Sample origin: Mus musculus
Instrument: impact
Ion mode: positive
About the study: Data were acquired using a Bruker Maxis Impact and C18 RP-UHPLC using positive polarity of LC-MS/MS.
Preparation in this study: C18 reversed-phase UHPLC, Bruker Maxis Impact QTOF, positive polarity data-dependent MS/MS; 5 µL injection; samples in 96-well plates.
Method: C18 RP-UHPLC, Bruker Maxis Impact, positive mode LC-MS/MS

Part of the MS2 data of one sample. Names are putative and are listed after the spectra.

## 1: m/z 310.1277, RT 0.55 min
(84.0438 : 21.1) C4H6NO+; (112.0379 : 11.2) C5H6NO2+; (120.0799 : 100.0) C8H10N+; (121.0846 : 11.2); (123.0442 : 11.0) C7H7O2+; (132.0789 : 38.1) C9H10N+;
(136.0753 : 27.5) C8H10NO+; (137.0452 : 28.6) C7H7NO2+•; (144.0642 : 12.2) C6H10NO3+; (165.0526 : 17.1) C9H9O3+; (166.0856 : 43.9) C9H12NO2+; (202.0851 : 13.9) C12H12NO2+;
(264.1216 : 30.0) C14H18NO4+; (292.1194 : 11.0)
## 2: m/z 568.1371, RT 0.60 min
(130.0482 : 13.5) C5H8NO3+; (131.0447 : 10.5) C4H7N2O3+; (136.0385 : 12.0); (170.0259 : 8.8); (177.0314 : 100.0); (178.0346 : 9.8);
(231.0423 : 49.2); (235.0186 : 18.2); (243.0417 : 28.9); (245.0564 : 20.0); (306.0741 : 10.7); (421.0851 : 20.3);
(475.0955 : 15.0); (550.1240 : 8.5) C25H18F2N7O6+
## 3: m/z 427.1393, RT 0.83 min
(76.0191 : 4.9); (97.0283 : 11.4) C5H5O2+; (98.0603 : 6.4) C5H8NO+; (102.0376 : 4.7) C4H8NS+; (116.0155 : 4.7) C4H6NOS+; (134.0266 : 5.9) C4H8NO2S+;
(136.0599 : 100.0); (137.0634 : 6.2); (144.0642 : 43.6) C6H10NO3+; (146.0258 : 6.5) C5H8NO2S+; (162.0197 : 11.0); (179.0483 : 10.2);
(189.0322 : 13.7); (233.0553 : 6.3)
## 4: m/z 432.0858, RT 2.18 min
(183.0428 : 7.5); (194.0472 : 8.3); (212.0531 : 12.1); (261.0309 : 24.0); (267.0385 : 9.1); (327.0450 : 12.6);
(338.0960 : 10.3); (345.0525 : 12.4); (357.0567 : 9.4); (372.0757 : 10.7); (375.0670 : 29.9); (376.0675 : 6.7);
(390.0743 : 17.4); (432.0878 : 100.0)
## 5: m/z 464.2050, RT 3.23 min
(76.0210 : 9.8) C2H6NS+; (116.0142 : 11.4); (120.0802 : 14.0) C8H10N+; (130.0504 : 16.9); (139.1096 : 100.0); (140.1138 : 13.3);
(144.0073 : 11.1); (145.0610 : 10.8) C5H9N2O3+; (162.0203 : 69.4) C5H8NO3S+; (170.0287 : 11.0) C3H8NO7+; (179.0475 : 42.6); (196.1102 : 9.0);
(233.0574 : 26.8); (308.0875 : 15.3) C10H18N3O6S+
## 6: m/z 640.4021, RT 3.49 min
(129.1014 : 100.0) C6H13N2O+; (136.0742 : 13.1) C8H10NO+; (169.1336 : 79.5) C9H17N2O+; (186.1227 : 99.1) C8H16N3O2+; (197.1276 : 73.6) C10H17N2O2+; (198.1293 : 12.1);
(245.1859 : 19.3) C12H25N2O3+; (281.1598 : 21.3) C13H21N4O3+; (299.1697 : 25.0); (342.2363 : 77.6); (343.2400 : 17.0); (396.2203 : 20.3);
(495.2927 : 17.3); (640.4030 : 74.2) C30H54N7O8+ (precursor)
## 7: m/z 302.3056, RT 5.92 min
(88.0748 : 4.6); (106.0848 : 5.8); (284.2950 : 19.1) C18H38NO+; (302.3043 : 100.0) C18H40NO2+ (precursor)
## 8: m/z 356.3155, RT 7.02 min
(96.0825 : 5.4); (109.1001 : 6.2) C8H13+; (227.0831 : 5.7); (282.3118 : 13.7) C19H40N+; (283.1474 : 5.3); (292.2986 : 8.1) C20H38N+;
(310.3093 : 100.0) C20H40NO+; (311.3145 : 20.7); (356.3150 : 5.5) C21H42NO3+ (precursor)
## 9: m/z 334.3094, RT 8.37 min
(67.0556 : 14.0); (81.0695 : 50.4) C6H9+; (93.0683 : 25.8) C7H9+; (95.0860 : 100.0) C7H11+; (107.0841 : 28.7) C8H11+; (109.1011 : 71.0) C8H13+;
(119.0860 : 13.6); (121.0992 : 27.4) C9H13+; (123.1157 : 40.8) C9H15+; (133.1006 : 16.8) C10H13+; (135.1157 : 28.6) C10H15+; (149.1325 : 20.6) C11H17+;
(163.1476 : 19.6) C12H19+; (317.2833 : 78.2) C22H37O+
## 10: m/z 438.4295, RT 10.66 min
(81.0679 : 7.4); (158.1531 : 45.5) C9H20NO+; (172.1677 : 88.2) C10H22NO+; (173.1707 : 11.1); (186.1840 : 25.9) C11H24NO+; (200.1979 : 31.0);
(214.2121 : 32.1); (228.2312 : 30.2) C14H30NO+; (242.2467 : 100.0) C15H32NO+; (243.2505 : 17.5); (256.2623 : 40.7) C16H34NO+; (257.2639 : 7.6);
(436.4120 : 10.1); (438.4290 : 98.7) C28H56NO2+ (precursor)

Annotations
1 (310.1277): Composition C15H20NO6+; not identified further. (p = 0.99)
2 (568.1371): Best formula C25H19F2N7O7 as [M+H]+; not identified further.
3 (427.1393): Likely formula C16H22N6O6S ([M+H]+, ion C16H23N6O6S+). Likely class: 5'-deoxyribonucleosides. (p = 0.93).
Possible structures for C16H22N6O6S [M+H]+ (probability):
CC(=O)NC(CCSCC1OC(n2cnc3c(N)ncnc32)C(O)C1O)C(=O)O (in silico) 0.21
not listed 0.79
4 (432.0858): No annotation.
5 (464.2050): [M+H]+ of C19H33N3O8S: 4-hydroxynonenal glutathione, CCCCCC(O)C(CC=O)SCC(NC(=O)CCC(N)C(=O)O)C(=O)NCC(=O)O, or an isomer much like it. Likely class: Carboxylic acids and derivatives. (p = 0.90).
Possible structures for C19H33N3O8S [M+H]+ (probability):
GSHNA, CCCCCC1OC(O)CC1SCC(NC(=O)CCC(N)C(=O)O)C(=O)NCC(=O)O 0.30
4-hydroxynonenal glutathione, CCCCCC(O)C(CC=O)SCC(NC(=O)CCC(N)C(=O)O)C(=O)NCC(=O)O 0.22
CCCCCC(O)CC=C(O)NC(CCC(=O)NC(CS)C(=O)NCC(=O)O)C(=O)O 0.03
not listed 0.45
6 (640.4021): Likely formula C30H53N7O8 ([M+H]+, ion C30H54N7O8+). Likely class: Polypeptides. (p = 0.91)
7 (302.3056): Composition C18H40NO2+; not identified further. (p = 1.00)
8 (356.3155): Likely formula C21H41NO3 ([M+H]+, ion C21H42NO3+).
9 (334.3094): Composition C22H40NO+; not identified further. (p = 1.00)
10 (438.4295): Best ion formula, uncertain: C28H56NO2+. (p = 0.70)
